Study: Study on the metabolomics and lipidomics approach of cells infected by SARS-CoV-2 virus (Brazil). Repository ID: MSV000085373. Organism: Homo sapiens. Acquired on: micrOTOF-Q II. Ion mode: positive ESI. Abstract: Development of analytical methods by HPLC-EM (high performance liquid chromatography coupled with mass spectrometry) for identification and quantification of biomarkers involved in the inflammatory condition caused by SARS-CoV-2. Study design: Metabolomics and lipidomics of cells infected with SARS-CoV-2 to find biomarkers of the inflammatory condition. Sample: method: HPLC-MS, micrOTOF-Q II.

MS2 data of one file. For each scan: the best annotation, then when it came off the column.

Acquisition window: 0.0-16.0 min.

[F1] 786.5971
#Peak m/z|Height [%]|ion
86.088|1|
98.979|1|
104.106|3|C5H14NO+
124.998|10|C2H6O4P+
184.076|13|C12H10NO+
185.081|2|
786.600|100|C44H85NO8P+ (precursor)
Result: Composition C44H85NO8P+; not identified further. Class: Glycerophospholipids. It comes off at 9.6 min.

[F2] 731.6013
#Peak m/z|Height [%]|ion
95.079|1|
104.105|5|
125.001|6|
184.071|13|
311.237|1|C22H31O+
713.612|4|
714.590|2|
728.532|2|
729.434|2|
731.606|100|C41H84N2O6P+ (precursor)
Result: Lipid: SM 36:1;O2 (C41H83N2O6P, [M+H]+). Sum composition; the individual chains are not resolved. It comes off at 9.1 min.

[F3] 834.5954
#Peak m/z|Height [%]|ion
124.997|27|
184.071|29|C5H15NO4P+
524.362|13|C30H53O5P+•
575.527|7|
576.528|9|
577.511|6|
578.495|8|
651.586|6|C41H79O5+ (loss of C7H6NO3P)
830.503|7|
834.604|100|C48H85NO8P+ (precursor)
Result: [M+H]+ of PC 40:6, C48H84NO8P (rule-based lipid annotation). It comes off at 9.9 min.

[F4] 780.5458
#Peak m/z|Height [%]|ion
109.098|6|
124.996|8|
184.072|11|C5H15NO4P+
441.244|6|
597.508|7|
721.504|7|C41H72NO7P+•
722.449|5|
758.555|14|
760.575|5|
780.547|100|C44H79NO8P+ (precursor)
Result: phosphatidylcholine; PC 36:5; C44H78NO8P; [M+H]+. It comes off at 8.7 min.

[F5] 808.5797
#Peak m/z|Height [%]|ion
104.105|7|C5H14NO+
124.998|23|C2H6O4P+
184.072|28|C5H15NO4P+
328.145|3|
348.138|3|
521.398|3|
626.529|3|
750.493|6|
786.623|3|
808.586|100|C46H83NO8P+ (precursor)
Result: phosphatidylcholine; PC 38:5; C46H82NO8P; [M+H]+. Sum composition; the individual chains are not resolved. It comes off at 9.3 min.
